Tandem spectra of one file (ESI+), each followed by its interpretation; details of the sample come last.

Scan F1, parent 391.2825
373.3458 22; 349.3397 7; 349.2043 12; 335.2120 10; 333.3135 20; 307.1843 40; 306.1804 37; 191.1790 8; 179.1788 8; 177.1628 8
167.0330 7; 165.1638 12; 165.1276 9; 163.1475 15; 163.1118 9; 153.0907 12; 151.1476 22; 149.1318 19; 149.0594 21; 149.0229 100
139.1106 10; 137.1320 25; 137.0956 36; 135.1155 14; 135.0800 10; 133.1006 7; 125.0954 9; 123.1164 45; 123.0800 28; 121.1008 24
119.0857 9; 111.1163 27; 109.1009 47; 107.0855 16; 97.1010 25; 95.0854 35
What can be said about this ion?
Likely formula C24H38O4 ([M+H]+, ion C24H39O4+). Estimated probability 1.00. RT = 29.1 min.
Structure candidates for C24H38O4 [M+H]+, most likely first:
  Dioctyl Phthalate, CCCCCCCCOC(=O)c1ccccc1C(=O)OCCCCCCCC: 17%
  bis[(2E)-3,7-dimethylocta-2,6-dienyl] butanedioate, CC(C)=CCCC(C)=CCOC(=O)CCC(=O)OCC=C(C)CCC=C(C)C: 3%
  none of these: 80%
Peak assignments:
  m/z 95.0854 C7H11+
  m/z 97.1010 C7H13+
  m/z 107.0855 C8H11+
  m/z 109.1009 C8H13+
  m/z 111.1163 C8H15+
  m/z 119.0857 C9H11+
  m/z 121.1008 C9H13+
  m/z 123.0800 C8H11O+
  m/z 123.1164 C9H15+
  m/z 125.0954 C8H13O+
  m/z 133.1006 C10H13+
  m/z 135.0800 C9H11O+
  m/z 135.1155 C10H15+
  m/z 137.0956 C9H13O+
  m/z 137.1320 C10H17+
  m/z 139.1106 C9H15O+
  m/z 149.0229 C8H5O3+
  m/z 149.0594 C9H9O2+
  m/z 149.1318 C11H17+
  m/z 151.1476 C11H19+
  m/z 153.0907 C9H13O2+
  m/z 163.1118 C11H15O+
  m/z 163.1475 C12H19+
  m/z 165.1276 C11H17O+
  m/z 165.1638 C12H21+
  m/z 167.0330 C8H7O4+
  m/z 177.1628 C13H21+
  m/z 179.1788 C13H23+
  m/z 191.1790 C14H23+

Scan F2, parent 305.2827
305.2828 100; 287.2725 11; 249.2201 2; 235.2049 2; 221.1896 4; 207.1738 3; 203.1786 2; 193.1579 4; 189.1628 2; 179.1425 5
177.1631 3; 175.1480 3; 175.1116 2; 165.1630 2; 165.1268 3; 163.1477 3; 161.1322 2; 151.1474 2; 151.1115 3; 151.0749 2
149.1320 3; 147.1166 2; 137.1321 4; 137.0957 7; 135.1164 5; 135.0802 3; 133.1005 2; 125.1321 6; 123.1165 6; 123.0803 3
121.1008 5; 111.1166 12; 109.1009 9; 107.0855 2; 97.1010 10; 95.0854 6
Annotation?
Ion formula C21H37O+; adduct and structure open. Estimated probability 0.97. RT = 29.2 min.
Peak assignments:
  m/z 95.0854 C7H11+
  m/z 97.1010 C7H13+
  m/z 107.0855 C8H11+
  m/z 109.1009 C8H13+
  m/z 111.1166 C8H15+
  m/z 121.1008 C9H13+
  m/z 123.0803 C8H11O+
  m/z 123.1165 C9H15+
  m/z 125.1321 C9H17+
  m/z 133.1005 C10H13+
  m/z 135.0802 C9H11O+
  m/z 135.1164 C10H15+
  m/z 137.0957 C9H13O+
  m/z 137.1321 C10H17+
  m/z 147.1166 C11H15+
  m/z 149.1320 C11H17+
  m/z 151.1115 C10H15O+
  m/z 151.1474 C11H19+
  m/z 161.1322 C12H17+
  m/z 163.1477 C12H19+
  m/z 165.1268 C11H17O+
  m/z 165.1630 C12H21+
  m/z 175.1480 C13H19+
  m/z 177.1631 C13H21+
  m/z 179.1425 C12H19O+
  m/z 189.1628 C14H21+
  m/z 193.1579 C13H21O+
  m/z 203.1786 C15H23+
  m/z 207.1738 C14H23O+ (loss of C7H14)
  m/z 221.1896 C15H25O+ (loss of C6H12)
  m/z 235.2049 C16H27O+ (loss of C5H10)
  m/z 249.2201 C17H29O+ (loss of C4H8)
  m/z 287.2725 C21H35+ (loss of H2O)
  m/z 305.2828 precursor

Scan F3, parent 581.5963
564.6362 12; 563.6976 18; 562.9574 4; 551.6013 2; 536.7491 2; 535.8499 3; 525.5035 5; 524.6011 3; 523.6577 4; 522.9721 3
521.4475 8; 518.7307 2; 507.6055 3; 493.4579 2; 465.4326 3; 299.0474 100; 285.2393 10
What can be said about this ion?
No annotation. RT = 32.1 min

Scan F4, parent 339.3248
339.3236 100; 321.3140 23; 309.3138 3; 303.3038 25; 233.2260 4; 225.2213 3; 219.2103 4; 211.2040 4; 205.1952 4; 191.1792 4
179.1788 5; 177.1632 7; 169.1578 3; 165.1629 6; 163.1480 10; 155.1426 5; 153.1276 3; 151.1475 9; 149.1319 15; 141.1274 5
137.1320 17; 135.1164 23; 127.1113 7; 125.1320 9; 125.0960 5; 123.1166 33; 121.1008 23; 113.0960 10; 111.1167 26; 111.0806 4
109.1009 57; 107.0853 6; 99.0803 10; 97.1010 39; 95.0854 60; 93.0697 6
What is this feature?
Likely formula C22H42O2 ([M+H]+, ion C22H43O2+). Estimated probability 0.94. RT = 33.8 min.
Peak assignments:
  m/z 93.0697 C7H9+
  m/z 95.0854 C7H11+
  m/z 97.1010 C7H13+
  m/z 99.0803 C6H11O+
  m/z 107.0853 C8H11+
  m/z 109.1009 C8H13+
  m/z 111.0806 C7H11O+
  m/z 111.1167 C8H15+
  m/z 113.0960 C7H13O+
  m/z 121.1008 C9H13+
  m/z 123.1166 C9H15+
  m/z 125.0960 C8H13O+
  m/z 125.1320 C9H17+
  m/z 127.1113 C8H15O+
  m/z 135.1164 C10H15+
  m/z 137.1320 C10H17+
  m/z 141.1274 C9H17O+
  m/z 149.1319 C11H17+
  m/z 151.1475 C11H19+
  m/z 153.1276 C10H17O+
  m/z 155.1426 C10H19O+
  m/z 163.1480 C12H19+
  m/z 165.1629 C12H21+
  m/z 169.1578 C11H21O+
  m/z 177.1632 C13H21+
  m/z 179.1788 C13H23+
  m/z 225.2213 C15H29O+
  m/z 303.3038 C22H39+ (loss of 2 H2O)
  m/z 309.3138 C21H41O+ (loss of CH2O)
  m/z 321.3140 C22H41O+ (loss of H2O)
  m/z 339.3236 precursor

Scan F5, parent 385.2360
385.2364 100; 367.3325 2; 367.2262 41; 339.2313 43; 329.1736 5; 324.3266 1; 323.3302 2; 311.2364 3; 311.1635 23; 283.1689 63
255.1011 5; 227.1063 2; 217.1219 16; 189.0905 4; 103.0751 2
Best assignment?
Ion formula C24H33O4+; adduct and structure open. Estimated probability 1.00. RT = 34.5 min.
Peak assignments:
  m/z 189.0905 C12H13O2+
  m/z 217.1219 C14H17O2+
  m/z 255.1011 C16H15O3+
  m/z 283.1689 C19H23O2+
  m/z 311.1635 C20H23O3+ (loss of C4H10O)
  m/z 311.2364 C22H31O+ (loss of C2H2O3)
  m/z 329.1736 C20H25O4+ (loss of C4H8)
  m/z 339.2313 C23H31O2+ (loss of CH2O2)
  m/z 367.2262 C24H31O3+ (loss of H2O)
  m/z 385.2364 precursor

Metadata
Species: Homo sapiens
Instrument: LTQ Orbitrap Velos
Study design: Lipidomics of primary human airway epithelial cells infected with icMERS-CoV or mock-infected, sampled over a 0-48 h time course. The study asks how the host lipid profile changes during coronavirus infection.
This injection: material: primary human airway epithelial cells; time: 36 h; treatment: icMERS-CoV infection; method: lipidomics LC-MS/MS positive mode, HSS T3 column, LTQ Orbitrap Velos
Data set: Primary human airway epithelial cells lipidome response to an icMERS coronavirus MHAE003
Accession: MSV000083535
